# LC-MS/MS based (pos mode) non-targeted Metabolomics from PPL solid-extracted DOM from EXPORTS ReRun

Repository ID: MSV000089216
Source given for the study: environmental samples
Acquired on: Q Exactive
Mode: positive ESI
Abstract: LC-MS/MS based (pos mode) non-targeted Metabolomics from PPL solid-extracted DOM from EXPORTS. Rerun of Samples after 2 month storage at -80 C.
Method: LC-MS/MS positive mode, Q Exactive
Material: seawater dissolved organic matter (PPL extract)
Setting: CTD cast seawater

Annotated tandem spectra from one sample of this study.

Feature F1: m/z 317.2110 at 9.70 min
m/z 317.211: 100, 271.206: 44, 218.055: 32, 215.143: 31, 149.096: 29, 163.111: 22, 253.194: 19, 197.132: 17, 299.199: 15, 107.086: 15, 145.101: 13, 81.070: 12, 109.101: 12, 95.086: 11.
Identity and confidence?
The ion is C20H29O3+.
Fragment ions: 317.211: precursor | 271.206: C19H27O+ | 215.143: C15H19O+ | 197.132: C15H17+ | 145.101: C11H13+ | 109.101: C8H13+ | 107.086: C8H11+ | 95.086: C7H11+ | 81.070: C6H9+

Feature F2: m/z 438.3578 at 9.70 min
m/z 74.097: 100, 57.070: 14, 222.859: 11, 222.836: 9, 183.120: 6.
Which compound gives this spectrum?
The ion is C26H48NO4+.
Fragment ions: 74.097: C4H12N+ | 57.070: C4H9+

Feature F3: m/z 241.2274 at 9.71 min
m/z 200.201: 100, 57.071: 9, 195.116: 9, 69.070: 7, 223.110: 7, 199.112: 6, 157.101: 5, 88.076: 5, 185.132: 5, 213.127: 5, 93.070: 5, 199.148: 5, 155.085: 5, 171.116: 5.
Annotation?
The ion is C14H29N2O+.
Fragment ions: 200.201: C12H26NO+ | 93.070: C7H9+ | 88.076: C4H10NO+ | 69.070: C5H9+ | 57.071: C4H9+

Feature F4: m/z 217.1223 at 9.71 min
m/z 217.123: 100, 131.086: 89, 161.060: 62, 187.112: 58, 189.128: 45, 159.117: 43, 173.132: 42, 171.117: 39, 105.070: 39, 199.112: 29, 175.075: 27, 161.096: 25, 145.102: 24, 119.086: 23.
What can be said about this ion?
The ion is C14H17O2+.
Fragment ions: 217.123: precursor | 199.112: C14H15O+ | 189.128: C13H17O+ | 187.112: C13H15O+ | 175.075: C11H11O2+ | 173.132: C13H17+ | 171.117: C13H15+ | 161.096: C11H13O+ | 161.060: C10H9O2+ | 159.117: C12H15+ | 145.102: C11H13+ | 131.086: C10H11+ | 119.086: C9H11+ | 105.070: C8H9+

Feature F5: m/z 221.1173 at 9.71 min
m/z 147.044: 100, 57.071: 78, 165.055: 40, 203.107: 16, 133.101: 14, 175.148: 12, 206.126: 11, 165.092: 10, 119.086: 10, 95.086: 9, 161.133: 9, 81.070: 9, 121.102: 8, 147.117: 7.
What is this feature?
Ion C13H17O3+, likely [M+H]+ of C13H16O3; structure open. Likely class: Cinnamic acids and derivatives.
Structure candidates for C13H16O3 [M+H]+, most likely first: 3-(3-tert-butyl-4-hydroxyphenyl)prop-2-enoic acid, CC(C)(C)c1cc(C=CC(=O)O)ccc1O 0.47 | 3-(4-butoxyphenyl)prop-2-enoic acid, CCCCOc1ccc(C=CC(=O)O)cc1 0.06 | 3-(5-tert-butyl-2-hydroxyphenyl)prop-2-enoic acid, CC(C)(C)c1ccc(O)c(C=CC(=O)O)c1 0.05 | 3-[4-(2-methylpropoxy)phenyl]prop-2-enoic acid, CC(C)COc1ccc(C=CC(=O)O)cc1 0.04 | not listed 0.38
Fragment ions: 203.107: C13H15O2+ | 165.092: C10H13O2+ | 165.055: C9H9O3+ | 147.117: C11H15+ | 147.044: C9H7O2+ | 133.101: C10H13+ | 121.102: C9H13+ | 119.086: C9H11+ | 95.086: C7H11+ | 81.070: C6H9+ | 57.071: C4H9+

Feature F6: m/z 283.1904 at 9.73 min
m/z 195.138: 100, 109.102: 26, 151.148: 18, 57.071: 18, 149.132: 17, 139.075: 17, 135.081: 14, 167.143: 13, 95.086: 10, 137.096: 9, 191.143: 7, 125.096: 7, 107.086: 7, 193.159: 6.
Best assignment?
Ion C16H27O4+, likely [M+H]+ of C16H26O4; structure open.
Fragment ions: 195.138: C12H19O2+ | 193.159: C13H21O+ | 191.143: C13H19O+ | 167.143: C11H19O+ | 151.148: C11H19+ | 149.132: C11H17+ | 139.075: C8H11O2+ | 137.096: C9H13O+ | 135.081: C9H11O+ | 125.096: C8H13O+ | 109.102: C8H13+ | 107.086: C8H11+ | 95.086: C7H11+ | 57.071: C4H9+

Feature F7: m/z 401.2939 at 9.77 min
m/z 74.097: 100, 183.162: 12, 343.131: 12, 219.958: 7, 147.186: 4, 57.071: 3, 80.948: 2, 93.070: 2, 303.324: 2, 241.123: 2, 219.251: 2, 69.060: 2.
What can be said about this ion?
No annotation.

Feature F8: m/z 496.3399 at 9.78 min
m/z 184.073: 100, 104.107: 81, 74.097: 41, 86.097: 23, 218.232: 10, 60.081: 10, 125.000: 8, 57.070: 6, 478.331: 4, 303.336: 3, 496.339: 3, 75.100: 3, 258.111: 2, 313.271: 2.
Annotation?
Lipid: LPC 16:0 (C24H50NO7P, [M+H]+).
Fragment ions: 496.339: precursor | 478.331: C24H49NO6P+ | 184.073: C5H15NO4P+ | 125.000: C2H6O4P+ | 104.107: C5H14NO+ | 86.097: C5H12N+ | 74.097: C4H12N+ | 60.081: C3H10N+ | 57.070: C4H9+
